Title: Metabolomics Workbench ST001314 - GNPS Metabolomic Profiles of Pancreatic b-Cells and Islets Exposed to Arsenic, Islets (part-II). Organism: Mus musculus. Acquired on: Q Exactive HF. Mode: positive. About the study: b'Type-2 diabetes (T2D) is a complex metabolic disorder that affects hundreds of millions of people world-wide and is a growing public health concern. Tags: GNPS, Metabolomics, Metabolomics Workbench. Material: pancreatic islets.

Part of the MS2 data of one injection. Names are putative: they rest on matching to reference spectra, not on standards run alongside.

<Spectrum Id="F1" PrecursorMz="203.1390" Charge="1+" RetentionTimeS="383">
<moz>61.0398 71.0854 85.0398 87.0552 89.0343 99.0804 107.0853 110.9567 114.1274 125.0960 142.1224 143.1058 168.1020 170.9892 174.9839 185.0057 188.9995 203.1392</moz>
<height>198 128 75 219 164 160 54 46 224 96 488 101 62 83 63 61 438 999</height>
<assignment>"" "C5H11+ loss of C4H8N2O3" "C3H5N2O+ loss of C6H14O2" "C3H7N2O+ loss of C6H12O2" "C2H5N2O2+ loss of C7H14O" "C6H11O+ loss of C3H8N2O2" "C8H11+ loss of CH8N2O3" "" "C7H16N+ loss of C2H3NO3" "C8H13O+ loss of CH6N2O2" "C8H16NO+ loss of CH3NO2" "C8H15O2+ loss of CH4N2O" "C9H14NO2+ loss of H2O + NH3" "" "" "" "" "C9H19N2O3+ precursor"</assignment>
</Spectrum>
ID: The ion is C9H19N2O3+. Confidence 0.97.

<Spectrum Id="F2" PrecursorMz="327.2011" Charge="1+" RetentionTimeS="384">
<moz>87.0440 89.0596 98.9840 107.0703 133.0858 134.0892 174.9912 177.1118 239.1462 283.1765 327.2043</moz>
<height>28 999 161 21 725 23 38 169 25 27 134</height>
<assignment>"" "C4H9O2+" "" "" "C6H13O3+ loss of C8H18O5" "" "" "C8H17O4+ loss of C6H14O4" "" "" "C14H31O8+ precursor"</assignment>
</Spectrum>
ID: The ion is C14H31O8+. Likely class: Organooxygen compounds. Confidence 1.00.

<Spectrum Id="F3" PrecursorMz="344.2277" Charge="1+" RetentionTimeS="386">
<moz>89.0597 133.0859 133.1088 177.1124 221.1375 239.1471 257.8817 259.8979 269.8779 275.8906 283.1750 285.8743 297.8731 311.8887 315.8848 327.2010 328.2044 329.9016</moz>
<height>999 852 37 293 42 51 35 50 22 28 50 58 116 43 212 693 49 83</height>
<assignment>"C4H9O2+" "C6H13O3+" "" "C8H17O4+ loss of C6H17NO4" "" "" "" "" "" "" "C12H27O7+ loss of C2H7NO" "" "" "" "" "C14H31O8+ loss of NH3" "" ""</assignment>
</Spectrum>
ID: C14H30O8, seen as [M+NH4]+; assigned to heptaethylene glycol, OCCOCCOCCOCCOCCOCCOCCO. Likely class: Organooxygen compounds. Confidence 0.93.
Ranked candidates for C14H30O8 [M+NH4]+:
- heptaethylene glycol, OCCOCCOCCOCCOCCOCCOCCO: 0.93
- not listed: 0.07

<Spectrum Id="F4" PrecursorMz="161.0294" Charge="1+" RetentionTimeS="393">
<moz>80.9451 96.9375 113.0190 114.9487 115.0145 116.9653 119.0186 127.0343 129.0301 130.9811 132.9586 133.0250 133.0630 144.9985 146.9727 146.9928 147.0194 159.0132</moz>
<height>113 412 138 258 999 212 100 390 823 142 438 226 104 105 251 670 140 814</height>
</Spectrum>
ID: Unknown.

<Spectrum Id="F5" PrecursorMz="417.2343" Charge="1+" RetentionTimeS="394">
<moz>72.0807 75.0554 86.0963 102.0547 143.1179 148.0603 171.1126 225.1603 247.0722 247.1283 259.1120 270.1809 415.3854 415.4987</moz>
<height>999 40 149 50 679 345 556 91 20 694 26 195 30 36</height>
<assignment>"C4H10N+" "" "C5H12N+" "C4H8NO2+" "C7H15N2O+" "C5H10NO4+" "C8H15N2O2+" "C12H21N2O2+ loss of C6H12N2O5" "" "C10H19N2O5+ loss of C8H14N2O2" "" "C13H24N3O3+ loss of C5H9NO4" "" ""</assignment>
</Spectrum>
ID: C18H33N4O7+; most likely C18H32N4O7 as [M+H]+. No structure assigned. Likely class: Polypeptides. Confidence 0.99.
Ranked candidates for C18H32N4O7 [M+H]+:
- CC(C)CC(NC(=O)CN)C(=O)NC(C(=O)NC(CCC(=O)O)C(=O)O)C(C)C (in silico): 0.10
- CCC(C)C(NC(=O)CN)C(=O)NC(C(=O)NC(CCC(=O)O)C(=O)O)C(C)C (in silico): 0.03
- not listed: 0.87

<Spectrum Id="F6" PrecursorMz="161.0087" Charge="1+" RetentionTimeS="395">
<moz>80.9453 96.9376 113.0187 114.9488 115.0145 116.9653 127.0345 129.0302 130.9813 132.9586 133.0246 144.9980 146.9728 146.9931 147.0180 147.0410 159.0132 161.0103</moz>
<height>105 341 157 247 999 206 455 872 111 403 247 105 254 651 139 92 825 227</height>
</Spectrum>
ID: Unassigned.

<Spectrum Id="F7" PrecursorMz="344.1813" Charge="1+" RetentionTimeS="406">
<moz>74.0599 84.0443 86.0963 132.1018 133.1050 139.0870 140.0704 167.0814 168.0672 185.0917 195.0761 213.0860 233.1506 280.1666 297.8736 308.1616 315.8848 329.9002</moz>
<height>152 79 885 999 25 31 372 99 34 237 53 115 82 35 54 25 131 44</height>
<assignment>"C3H8NO+" "C4H6NO+" "C5H12N+" "C6H14NO2+" "" "" "C7H10NO2+" "C8H11N2O2+ loss of C7H15NO4" "" "C8H13N2O3+ loss of C7H13NO3" "C9H11N2O3+ loss of C6H15NO3" "C9H13N2O4+ loss of C6H13NO2" "" "" "" "" "" ""</assignment>
</Spectrum>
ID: The ion is C15H26N3O6+. Confidence 1.00.

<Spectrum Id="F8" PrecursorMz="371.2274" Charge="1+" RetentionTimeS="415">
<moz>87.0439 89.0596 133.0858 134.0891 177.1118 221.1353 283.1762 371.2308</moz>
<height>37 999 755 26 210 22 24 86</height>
<assignment>"" "C4H9O2+" "C6H13O3+" "" "C8H17O4+ loss of C8H18O5" "" "" "C16H35O9+ precursor"</assignment>
</Spectrum>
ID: The ion is C16H35O9+. Likely class: Organooxygen compounds. Confidence 0.99.

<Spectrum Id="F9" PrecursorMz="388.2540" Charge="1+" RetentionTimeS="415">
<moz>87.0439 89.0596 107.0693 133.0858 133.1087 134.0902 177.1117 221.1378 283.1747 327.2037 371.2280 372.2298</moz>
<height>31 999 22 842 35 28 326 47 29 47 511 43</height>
<assignment>"" "C4H9O2+" "" "C6H13O3+" "" "" "C8H17O4+" "" "" "" "C16H35O9+ loss of NH3" ""</assignment>
</Spectrum>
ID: C16H34O9, seen as [M+NH4]+; assigned to Octaethylene glycol, OCCOCCOCCOCCOCCOCCOCCOCCO. Likely class: Organooxygen compounds. Confidence 0.92.
Ranked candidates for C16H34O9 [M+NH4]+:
- Octaethylene glycol, OCCOCCOCCOCCOCCOCCOCCOCCO: 0.92
- not listed: 0.08

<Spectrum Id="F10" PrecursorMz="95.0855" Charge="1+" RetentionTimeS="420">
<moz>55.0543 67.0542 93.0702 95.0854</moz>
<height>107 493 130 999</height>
<assignment>"C4H7+ loss of C3H4" "C5H7+ loss of C2H4" "" "C7H11+ precursor"</assignment>
</Spectrum>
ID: The ion is C7H11+. Confidence 0.99.

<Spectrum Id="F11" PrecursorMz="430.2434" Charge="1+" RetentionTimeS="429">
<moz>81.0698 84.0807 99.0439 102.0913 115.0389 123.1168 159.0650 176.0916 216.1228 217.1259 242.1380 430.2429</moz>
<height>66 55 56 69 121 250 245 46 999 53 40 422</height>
<assignment>"C6H9+" "C5H10N+" "C5H7O2+" "C5H12NO+" "C5H7O3+" "C9H15+" "C7H11O4+" "C7H14NO4+" "C10H18NO4+" "" "" "C21H36NO8+ precursor"</assignment>
</Spectrum>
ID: The ion is C21H36NO8+. Likely class: Carboxylic acids and derivatives. Confidence 0.99.

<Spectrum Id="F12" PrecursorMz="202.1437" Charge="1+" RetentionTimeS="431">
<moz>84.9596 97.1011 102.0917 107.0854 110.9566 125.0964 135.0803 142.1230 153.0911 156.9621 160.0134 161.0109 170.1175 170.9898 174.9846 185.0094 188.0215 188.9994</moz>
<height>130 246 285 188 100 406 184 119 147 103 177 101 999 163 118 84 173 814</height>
<assignment>"" "C7H13+ loss of C3H7NO3" "C5H12NO+ loss of C5H8O2" "C8H11+ loss of C2H9NO3" "" "C8H13O+ loss of C2H7NO2" "C9H11O+ loss of CH9NO2" "C8H16NO+ loss of C2H4O2" "C9H13O2+ loss of CH7NO" "" "" "" "C9H16NO2+ loss of CH4O" "" "" "" "" ""</assignment>
</Spectrum>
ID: The ion is C10H20NO3+. Confidence 0.98.

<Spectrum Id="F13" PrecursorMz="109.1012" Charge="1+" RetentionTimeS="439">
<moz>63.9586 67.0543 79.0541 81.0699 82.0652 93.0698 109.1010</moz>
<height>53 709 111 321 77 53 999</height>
<assignment>"" "C5H7+ loss of C3H6" "C6H7+ loss of C2H6" "C6H9+ loss of C2H4" "" "C7H9+ loss of CH4" "C8H13+ precursor"</assignment>
</Spectrum>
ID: The ion is C8H13+. Confidence 1.00.

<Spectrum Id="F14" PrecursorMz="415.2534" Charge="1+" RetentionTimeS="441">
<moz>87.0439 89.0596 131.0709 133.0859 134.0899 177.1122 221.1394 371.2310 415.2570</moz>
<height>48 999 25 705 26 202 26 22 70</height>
<assignment>"C4H7O2+" "C4H9O2+" "C6H11O3+" "C6H13O3+" "" "C8H17O4+" "" "" "C18H39O10+ precursor"</assignment>
</Spectrum>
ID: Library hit: Nonaethylene glycol; C18H38O10; [M+H]+; OCCOCCOCCOCCOCCOCCOCCOCCOCCO. Compound class: Organic oxygen compounds / Organooxygen compounds.

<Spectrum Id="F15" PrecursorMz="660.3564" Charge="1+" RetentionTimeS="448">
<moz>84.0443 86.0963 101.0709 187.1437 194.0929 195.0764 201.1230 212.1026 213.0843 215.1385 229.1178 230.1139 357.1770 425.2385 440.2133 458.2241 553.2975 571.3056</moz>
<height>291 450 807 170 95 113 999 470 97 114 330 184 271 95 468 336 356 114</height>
<assignment>"C4H6NO+" "C5H12N+" "C4H9N2O+" "C9H19N2O2+" "C9H12N3O2+" "C9H11N2O3+" "C9H17N2O3+" "C9H14N3O3+" "" "C10H19N2O3+" "C10H17N2O4+" "" "C15H25N4O6+" "" "" "C19H32N5O8+" "C25H41N6O8+ loss of C3H9NO3" ""</assignment>
</Spectrum>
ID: C28H50N7O11+; most likely C28H49N7O11 as [M+H]+. No structure assigned. Confidence 1.00.

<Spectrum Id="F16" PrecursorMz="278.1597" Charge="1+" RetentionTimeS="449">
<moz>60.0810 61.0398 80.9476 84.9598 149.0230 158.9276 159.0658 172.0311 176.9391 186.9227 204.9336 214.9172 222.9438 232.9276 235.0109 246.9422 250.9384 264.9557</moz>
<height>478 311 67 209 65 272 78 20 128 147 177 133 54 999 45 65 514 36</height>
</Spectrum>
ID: No annotation.

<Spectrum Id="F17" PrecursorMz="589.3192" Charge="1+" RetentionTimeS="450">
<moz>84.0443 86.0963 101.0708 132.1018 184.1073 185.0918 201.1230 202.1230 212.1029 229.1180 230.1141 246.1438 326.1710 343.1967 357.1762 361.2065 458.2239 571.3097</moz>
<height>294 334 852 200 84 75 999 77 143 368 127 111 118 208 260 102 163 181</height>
<assignment>"C4H6NO+" "C5H12N+" "C4H9N2O+" "C6H14NO2+" "C8H14N3O2+" "C8H13N2O3+" "C9H17N2O3+" "C13H16NO+" "C9H14N3O3+" "C10H17N2O4+" "C9H16N3O4+" "C10H20N3O4+" "C15H24N3O5+" "" "" "" "C19H32N5O8+ loss of C6H13NO2" "C25H43N6O9+ loss of H2O"</assignment>
</Spectrum>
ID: C25H45N6O10+; most likely C25H44N6O10 as [M+H]+. No structure assigned. Likely class: Carboxylic acids and derivatives. Confidence 1.00.

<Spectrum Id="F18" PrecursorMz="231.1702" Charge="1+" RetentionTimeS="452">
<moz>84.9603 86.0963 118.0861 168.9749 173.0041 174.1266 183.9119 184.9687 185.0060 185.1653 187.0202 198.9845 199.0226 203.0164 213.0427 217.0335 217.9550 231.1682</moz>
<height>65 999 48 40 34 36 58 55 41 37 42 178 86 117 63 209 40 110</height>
<assignment>"" "C5H12N+ loss of C6H11NO3" "C5H12NO2+ loss of C6H11NO" "" "" "" "" "" "" "" "" "" "" "" "" "" "" "C11H23N2O3+ precursor"</assignment>
</Spectrum>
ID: C11H23N2O3+; most likely C11H22N2O3 as [M+H]+. No structure assigned. Likely class: Carboxylic acids and derivatives. Confidence 0.95.
Ranked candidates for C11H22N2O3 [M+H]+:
- H-Ile-Val-OH, CCC(C)C(N)C(=O)NC(C(=O)O)C(C)C: 0.16
- Leucylvaline, CC(C)CC(N)C(=O)NC(C(=O)O)C(C)C: 0.14
- CCCCNCC(=O)NC(C(=O)O)C(C)C: 0.11
- not listed: 0.59

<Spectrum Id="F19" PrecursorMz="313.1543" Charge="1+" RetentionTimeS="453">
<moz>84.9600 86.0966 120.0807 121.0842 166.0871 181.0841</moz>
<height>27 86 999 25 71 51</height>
<assignment>"" "C5H12N+" "C8H10N+ loss of C10H11NO3" "" "" ""</assignment>
</Spectrum>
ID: Phe-Phe, NC(Cc1ccccc1)C(=O)NC(Cc1ccccc1)C(=O)O or a close isomer (C18H20N2O3, [M+H]+). Likely class: Carboxylic acids and derivatives. Confidence 0.95.
Ranked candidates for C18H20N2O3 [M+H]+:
- Phe-Phe, NC(Cc1ccccc1)C(=O)NC(Cc1ccccc1)C(=O)O: 0.95
- not listed: 0.05

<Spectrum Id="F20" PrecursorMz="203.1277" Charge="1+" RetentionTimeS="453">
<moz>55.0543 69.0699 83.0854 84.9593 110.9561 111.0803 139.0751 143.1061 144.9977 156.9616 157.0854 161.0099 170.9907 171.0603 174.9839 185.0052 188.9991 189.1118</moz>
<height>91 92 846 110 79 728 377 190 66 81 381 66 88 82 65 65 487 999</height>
<assignment>"C4H7+ loss of C6H12O4" "C5H9+ loss of C5H10O4" "C6H11+ loss of C4H8O4" "" "" "C7H11O+ loss of C3H8O3" "C8H11O2+ loss of C2H8O2" "C8H15O2+ loss of C2H4O2" "" "" "C8H13O3+ loss of C2H6O" "" "" "" "" "" "" "C9H17O4+ loss of CH2"</assignment>
</Spectrum>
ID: C10H19O4+; most likely C10H18O4 as [M+H]+. No structure assigned. Confidence 0.98.
